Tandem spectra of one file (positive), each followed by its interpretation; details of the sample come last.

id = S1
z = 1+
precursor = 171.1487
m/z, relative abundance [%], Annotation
72.0449, 6.2, C3H6NO+ (loss of C6H13N)
79.0545, 0.6, 
83.0852, 2.3, C6H11+ (loss of C3H8N2O)
89.0705, 21.6, C3H9N2O+ (loss of C6H10)
97.0649, 0.6, 
107.0853, 1.2, C8H11+ (loss of CH8N2O)
111.0436, 1.6, 
111.0800, 2.2, C7H11O+ (loss of C2H8N2)
115.0539, 2.5, 
125.0596, 0.7, 
125.0958, 2.3, C8H13O+ (loss of CH6N2)
127.1117, 0.8, 
128.0615, 1.6, 
129.0693, 1.7, 
136.1206, 0.5, 
139.0392, 1.0, 
143.0492, 1.5, 
143.0852, 7.4, 
145.0653, 0.5, 
153.0547, 1.1, 
153.0698, 0.6, 
153.0905, 2.8, 
156.0929, 3.0, 
161.0603, 0.9, 
171.1487, 100.0, C9H19N2O+ precursor
Annotation: Likely formula C9H18N2O ([M+H]+, ion C9H19N2O+). Confidence 0.94. Eluted at 5.0 min.
Chance of each structure for C9H18N2O [M+H]+: 0.31 3-Cyclohexyl-1,1-dimethylurea, CN(C)C(=O)NC1CCCCC1; 0.69 none of these

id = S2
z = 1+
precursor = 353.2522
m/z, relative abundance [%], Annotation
57.0342, 2.7, 
59.0468, 22.6, 
59.0498, 64.7, C3H7O+
85.0648, 2.6, 
97.0647, 2.4, 
99.0804, 2.9, 
101.0592, 10.7, C5H9O2+
101.0955, 3.7, 
103.0748, 100.0, C5H11O2+
115.0751, 8.3, C6H11O2+
117.0905, 37.0, C6H13O2+
121.0858, 3.0, 
151.0750, 2.3, 
161.1166, 19.3, C8H17O3+
162.1277, 3.3, 
175.1326, 4.0, 
181.0847, 2.5, 
193.0842, 2.3, 
195.0635, 2.4, 
207.1003, 2.7, 
209.0788, 3.2, 
211.1447, 3.1, 
219.1582, 3.8, 
223.0940, 3.0, 
235.0923, 3.3, 
237.0728, 3.2, 
237.1081, 3.4, 
237.1689, 2.4, 
239.0904, 2.3, 
249.1087, 3.2, 
277.1421, 2.2, 
291.1577, 2.6, 
293.1367, 3.0, 
321.1312, 5.9, 
335.1463, 9.3, 
335.1808, 3.3, 
Annotation: Likely formula C17H36O7 ([M+H]+, ion C17H37O7+). Likely class: Organooxygen compounds. Confidence 0.98. Eluted at 5.2 min.
Chance of each structure for C17H36O7 [M+H]+: 0.09 CC(O)COC(C)COC(C)COC(C)COC(C)COC(C)O; 0.03 CC(O)COC(C)COC(C)COC(C)COC(C)COCCO (in silico); 0.88 none of these

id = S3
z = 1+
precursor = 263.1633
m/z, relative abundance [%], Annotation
147.0800, 4.7, C10H11O+
161.1320, 4.4, 
203.0693, 1.5, 
203.1065, 2.1, 
203.1425, 6.2, 
205.1216, 2.7, C13H17O2+ (loss of C3H6O)
217.0853, 1.2, 
217.1222, 1.8, C14H17O2+ (loss of C2H6O)
217.1581, 27.7, C15H21O+ (loss of CH2O2)
221.1162, 1.1, 
221.1527, 3.1, 
245.0800, 1.5, 
245.1199, 3.5, 
245.1528, 53.7, C16H21O2+ (loss of H2O)
263.1631, 100.0, C16H23O3+ precursor
Annotation: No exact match. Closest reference: Carnosic acid, CC(C)c1cc2c(c(O)c1O)C1(C(=O)O)CCCC(C)(C)C1CC2 ([M+H]+ 333.2060), shifted by -70.0419 (-C4H6O). So [M+H]+ of C16H22O3. The formula is firmer than the structure. Eluted at 5.2 min.

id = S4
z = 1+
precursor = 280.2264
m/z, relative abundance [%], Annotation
110.0596, 2.5, 
110.0960, 5.4, C7H12N+
122.0961, 2.0, 
230.1897, 4.1, C16H24N+ (loss of CH6O2)
248.2002, 100.0, C16H26NO+ (loss of CH4O)
262.1478, 2.0, 
280.2261, 52.1, C17H30NO2+ precursor
Annotation: Likely formula C17H29NO2 ([M+H]+, ion C17H30NO2+). Confidence 0.76. Eluted at 5.6 min.

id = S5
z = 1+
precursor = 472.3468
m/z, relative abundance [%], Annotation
59.0495, 49.0, C3H7O+
87.0437, 9.9, C4H7O2+
87.0800, 2.3, 
89.0593, 31.9, C4H9O2+
97.0642, 2.6, 
99.0797, 3.4, 
101.0592, 15.1, C5H9O2+
101.0953, 4.6, C6H13O+
103.0749, 100.0, C5H11O2+
107.0697, 2.9, 
115.0751, 10.7, C6H11O2+
117.0906, 33.4, C6H13O2+
121.0851, 3.9, 
137.0953, 3.4, 
143.1053, 2.7, 
147.1012, 28.8, C7H15O3+
161.1168, 34.0, C8H17O3+
175.1325, 8.0, C9H19O3+
205.1428, 12.7, C10H21O4+
219.1581, 6.3, C11H23O4+
224.1650, 2.5, 
237.1680, 3.3, 
242.1739, 10.1, C13H24NO3+
263.1840, 2.4, 
336.2505, 2.7, 
378.2604, 2.0, 
396.2728, 15.0, 
440.2978, 4.4, 
Annotation: Likely formula C22H46O9 ([M+NH4]+, ion C22H50NO9+). Likely class: Organooxygen compounds. Confidence 0.92. Eluted at 6.0 min.

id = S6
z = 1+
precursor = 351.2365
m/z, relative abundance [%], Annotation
101.0591, 100.0, C5H9O2+
333.2033, 2.0, 
Annotation: The ion is C17H35O7+. Another ion of the same compound would help confirm this. Confidence 0.93. Eluted at 6.5 min.

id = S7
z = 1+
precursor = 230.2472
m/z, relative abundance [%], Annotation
58.0626, 1.2, 
58.0655, 7.4, C3H8N+
83.0853, 1.0, C6H11+
97.1007, 0.8, 
111.1168, 0.7, 
188.1050, 0.6, 
202.1203, 1.3, 
212.1153, 1.2, 
212.2366, 22.3, C14H30N+ (loss of H2O)
215.0859, 0.9, 
230.2471, 100.0, C14H32NO+ precursor
Annotation: The ion is C14H32NO+. Confidence 0.90. Eluted at 6.9 min.

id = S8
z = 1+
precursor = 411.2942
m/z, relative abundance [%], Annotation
69.0696, 3.9, 
73.0644, 4.1, C4H9O+
85.1008, 42.7, C6H13+
87.0437, 6.4, C4H7O2+
89.0593, 100.0, C4H9O2+
101.0595, 2.1, 
107.0699, 7.6, C4H11O3+
117.0907, 5.5, C6H13O2+
129.1272, 5.7, C8H17O+
130.0860, 3.8, 
133.0857, 48.8, C6H13O3+
173.1537, 4.2, C10H21O2+
177.1120, 9.3, C8H17O4+
Annotation: Likely formula C20H42O8 ([M+H]+, ion C20H43O8+). Confidence 0.98. Eluted at 7.3 min.
Chance of each structure for C20H42O8 [M+H]+: 0.39 CCCCCCOCCOCCOCCOCCOCCOCCOCCO; 0.06 CCC(C)CCOCCOCCOCCOCCOCCOCCOCCO; 0.55 none of these

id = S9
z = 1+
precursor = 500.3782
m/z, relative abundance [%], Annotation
50.0571, 4.8, 
73.0647, 4.6, C4H9O+
85.1007, 40.2, C6H13+
89.0592, 100.0, C4H9O2+
107.0699, 8.8, C4H11O3+
117.0903, 17.3, C6H13O2+
120.9942, 4.6, 
129.1270, 8.4, C8H17O+
133.0854, 95.1, C6H13O3+
149.9922, 4.2, 
168.1398, 4.6, 
170.1508, 4.5, 
173.1534, 19.6, C10H21O2+
177.1116, 30.5, C8H17O4+
217.1805, 8.3, 
241.1369, 4.5, 
249.1850, 4.6, C16H25O2+
291.2719, 4.9, 
356.2315, 4.4, 
382.1530, 5.6, 
455.3215, 5.2, 
464.2522, 5.0, 
471.1604, 4.7, 
477.2815, 4.7, 
Annotation: Likely formula C24H50O9 ([M+NH4]+, ion C24H54NO9+). Likely class: Organooxygen compounds. Confidence 0.96. Eluted at 7.4 min.
Chance of each structure for C24H50O9 [M+NH4]+: 0.35 CCCCCCOCCOCCOCCOCCOCCOCCOCCOCCOCC; 0.03 CCCCCCCCOCCOCCOCCOCCOCCOCCOCCOCCO; 0.62 none of these

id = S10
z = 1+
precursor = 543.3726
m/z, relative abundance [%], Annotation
69.0703, 3.5, 
73.0650, 4.8, C4H9O+
85.1007, 40.1, C6H13+
87.0436, 7.4, C4H7O2+
89.0592, 100.0, C4H9O2+
103.0754, 3.6, 
107.0703, 7.2, C4H11O3+
115.0757, 2.9, 
117.0907, 6.7, C6H13O2+
129.1268, 6.6, C8H17O+
130.0860, 4.2, 
131.0706, 2.3, 
133.0855, 51.9, C6H13O3+
135.1020, 2.1, 
173.1542, 4.3, 
177.1119, 9.9, C8H17O4+
Annotation: The ion is C26H55O11+. Confidence 0.99. Eluted at 7.5 min.

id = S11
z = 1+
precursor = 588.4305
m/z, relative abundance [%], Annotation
59.0496, 9.3, C3H7O+
73.0648, 8.0, C4H9O+
83.0857, 9.6, C6H11+
85.1006, 25.9, C6H13+
87.0442, 8.8, C4H7O2+
89.0593, 100.0, C4H9O2+
101.0588, 7.9, C5H9O2+
107.0700, 8.1, C4H11O3+
108.1191, 5.2, 
113.0595, 9.9, C6H9O2+
115.0750, 17.6, C6H11O2+
117.0905, 16.1, C6H13O2+
129.1273, 9.1, C8H17O+
131.0701, 6.6, C6H11O3+
133.0857, 76.9, C6H13O3+
147.1010, 6.3, C7H15O3+
153.0888, 5.2, 
173.1179, 6.7, 
173.1522, 6.7, C10H21O2+
177.1120, 18.7, C8H17O4+
199.9942, 5.4, 
211.0530, 5.2, 
220.1305, 5.2, 
239.8935, 5.5, 
317.1261, 6.4, 
406.7374, 5.6, 
447.1561, 5.5, 
571.5912, 6.5, 
Annotation: Likely formula C28H58O11 ([M+NH4]+, ion C28H62NO11+). Confidence 0.92. Eluted at 7.5 min.
Chance of each structure for C28H58O11 [M+NH4]+: 0.13 CCCCCCOCCOCCOCCOCCOCCOCCOCCOCCOCCOCCOCC; 0.04 CCCCCCCCOCCOCCOCCOCCOCCOCCOCCOCCOCCOCCO; 0.83 none of these

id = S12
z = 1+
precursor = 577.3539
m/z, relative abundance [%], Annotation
505.3327, 27.6, C24H50NaO9+ (loss of C3H4O2)
506.3361, 6.7, 
577.3508, 100.0, C27H54NaO11+ precursor
Annotation: Likely formula C27H54O11 ([M+Na]+, ion C27H54NaO11+). Another ion of the same compound would help confirm this. Confidence 0.91. Eluted at 7.9 min.

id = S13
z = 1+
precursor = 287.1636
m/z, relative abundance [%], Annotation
100.0754, 3.8, 
145.1009, 1.7, C11H13+
159.0802, 82.6, C11H11O+
171.0802, 5.9, C12H11O+
185.0959, 5.4, C13H13O+
199.1479, 1.7, C15H19+ (loss of C3H4O3)
223.1472, 2.8, C17H19+ (loss of CH2O2 + H2O)
241.1583, 18.2, C17H21O+ (loss of CH2O2)
269.1530, 5.6, 
269.1898, 2.9, 
287.1642, 100.0, C18H23O3+ precursor
Annotation: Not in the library, but it fragments like 1,4a-dimethyl-9-oxo-7-propan-2-yl-3,4,10,10a-tetrahydro-2H-phenanthrene-1-carboxylic acid (CC(C)c1ccc2c(c1)C(=O)CC1C(C)(C(=O)O)CCCC21C) offset by -28.0313 = -C2H4. That gives C18H22O3 ([M+H]+). The formula is firmer than the structure. Eluted at 8.4 min.

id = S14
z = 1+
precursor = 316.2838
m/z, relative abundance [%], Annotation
98.0960, 32.3, C6H12N+
116.1066, 100.0, C6H14NO+
134.1172, 7.0, C6H16NO2+
241.2157, 33.4, C15H29O2+ (loss of C3H9NO)
316.2847, 28.6, C18H38NO3+ precursor
Annotation: Likely formula C18H37NO3 ([M+H]+, ion C18H38NO3+). Likely class: Fatty Acyls. Confidence 0.99. Eluted at 8.4 min.
Chance of each structure for C18H37NO3 [M+H]+: 0.24 N,N-bis(2-hydroxypropyl)dodecanamide, CCCCCCCCCCCC(=O)N(CC(C)O)CC(C)O; 0.76 none of these

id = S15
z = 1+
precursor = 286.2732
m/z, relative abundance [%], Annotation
142.1223, 100.0, C8H16NO+
146.1534, 2.6, 
174.1485, 12.7, C9H20NO2+
186.1848, 5.6, C11H24NO+
286.2741, 54.7, C17H36NO2+ precursor
Annotation: The ion is C17H36NO2+. Confidence 0.99. Eluted at 8.6 min.

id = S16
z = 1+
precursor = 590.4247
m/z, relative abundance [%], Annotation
57.0703, 2.7, 
71.0851, 17.2, C5H11+
85.1007, 17.3, C6H13+
87.0436, 10.5, C4H7O2+
89.0592, 85.3, 
107.0698, 6.3, C4H11O3+
121.0642, 25.0, C8H9O+
130.0852, 5.3, 
131.0699, 4.9, C6H11O3+
133.0854, 100.0, 
147.0801, 14.0, C10H11O+
149.0956, 5.0, C10H13O+
163.1110, 3.3, 
165.0904, 34.7, C10H13O2+
167.1056, 2.0, 
177.1118, 20.3, 
187.0454, 2.0, 
191.1055, 4.9, C12H15O2+
193.1216, 4.0, C12H17O2+
209.1161, 12.9, C12H17O3+
221.1369, 2.3, 
235.1325, 3.2, 
247.2049, 56.0, C17H27O+
261.2198, 2.2, 
273.2207, 6.1, C19H29O+
289.2521, 3.7, 
291.2308, 83.3, C19H31O2+
335.2572, 4.6, 
447.2573, 2.3, 
Annotation: The ion is C31H60NO9+. Confidence 1.00. Eluted at 9.9 min.

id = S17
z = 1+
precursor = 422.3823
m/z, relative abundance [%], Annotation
57.0704, 5.1, C4H9+
69.0696, 7.3, C5H9+
71.0850, 14.8, C5H11+
81.0698, 5.7, C6H9+
83.0850, 8.1, C6H11+
85.1005, 15.9, C6H13+
89.0591, 100.0, 
90.0628, 5.9, 
95.0850, 9.9, C7H11+
97.1005, 9.3, C7H13+
107.0697, 15.2, C4H11O3+
107.0848, 4.9, C8H11+
109.1004, 10.7, C8H13+
111.1163, 5.3, C8H15+
121.1003, 15.2, C9H13+
123.1163, 6.9, C9H15+
125.1318, 4.0, 
130.0857, 5.7, 
133.0853, 85.2, 
134.0887, 6.4, 
135.1163, 6.9, C10H15+
137.1324, 5.0, C10H17+
149.0961, 5.0, C10H13O+
149.1320, 5.1, C11H17+
151.0958, 20.2, C6H15O4+
151.1475, 5.9, C11H19+
163.1479, 4.8, C12H19+
177.1109, 19.8, 
195.1219, 87.9, C8H19O5+
196.1248, 7.4, 
256.2617, 3.9, 
298.2973, 6.1, 
377.3248, 23.5, C21H45O5+ (loss of C2H7N)
378.3297, 5.6, 
405.3153, 6.3, 
405.3680, 3.8, 
Annotation: Likely formula C23H48O5 ([M+NH4]+, ion C23H52NO5+). Confidence 0.92. Eluted at 11.1 min.
Chance of each structure for C23H48O5 [M+NH4]+: 0.42 2-[2-[2-(2-pentadecoxyethoxy)ethoxy]ethoxy]ethanol, CCCCCCCCCCCCCCCOCCOCCOCCOCCO; 0.03 CCCCCCCCCCCC(C)CCOCCOCCOCCOCCO (in silico); 0.55 none of these

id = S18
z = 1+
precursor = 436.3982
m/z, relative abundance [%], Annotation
57.0704, 2.3, 
71.0853, 7.3, C5H11+
74.0965, 3.8, 
85.1008, 5.1, C6H13+
87.0441, 2.3, 
89.0592, 42.1, 
107.0698, 8.9, C4H11O3+
133.0855, 52.6, 
142.9387, 2.5, 
151.0963, 12.0, C6H15O4+
177.1119, 9.9, 
195.1222, 100.0, C8H19O5+
391.3404, 2.8, 
436.3990, 10.8, C24H54NO5+ precursor
Annotation: Likely formula C24H50O5 ([M+NH4]+, ion C24H54NO5+). Likely class: Organooxygen compounds. Confidence 0.95. Eluted at 11.4 min.
Chance of each structure for C24H50O5 [M+NH4]+: 0.51 2-[2-[2-(2-hexadecoxyethoxy)ethoxy]ethoxy]ethanol, CCCCCCCCCCCCCCCCOCCOCCOCCOCCO; 0.49 none of these

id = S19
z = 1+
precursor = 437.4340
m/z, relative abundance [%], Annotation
57.0704, 9.7, C4H9+
67.0543, 4.1, C5H7+
69.0695, 72.3, C5H9+
71.0852, 12.7, C5H11+
81.0694, 16.9, C6H9+
83.0851, 64.6, C6H11+
85.0646, 7.5, C5H9O+
85.1008, 12.5, C6H13+
95.0850, 49.2, C7H11+
97.1007, 81.6, C7H13+
107.0850, 3.8, 
109.1007, 100.0, C8H13+
111.1163, 87.6, C8H15+
121.1008, 5.8, C9H13+
123.1164, 77.5, C9H15+
125.1322, 35.8, C9H17+
127.1110, 22.1, C8H15O+
135.1165, 8.9, C10H15+
137.1321, 64.6, C10H17+
139.1480, 8.7, C10H19+
149.1320, 19.2, C11H17+
151.1477, 80.5, C11H19+
153.1631, 5.7, C11H21+
163.1477, 7.0, C12H19+
165.1633, 25.7, C12H21+
167.1420, 4.1, C11H19O+
177.1632, 6.8, C13H21+
179.1790, 11.3, C13H23+
191.1787, 21.1, C14H23+
193.1950, 11.3, C14H25+
205.1942, 4.9, C15H25+
207.2101, 3.9, 
219.2108, 4.3, C16H27+
233.2260, 6.3, C17H29+
275.2722, 2.5, 
381.4645, 2.6, 
Annotation: The ion is C29H57O2+. Confidence 0.96. Eluted at 11.8 min.

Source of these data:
Source given for the study: environmental samples
Acquired on: LTQ Orbitrap Elite
Sample metadata: material: sea spray aerosol on filter
Title: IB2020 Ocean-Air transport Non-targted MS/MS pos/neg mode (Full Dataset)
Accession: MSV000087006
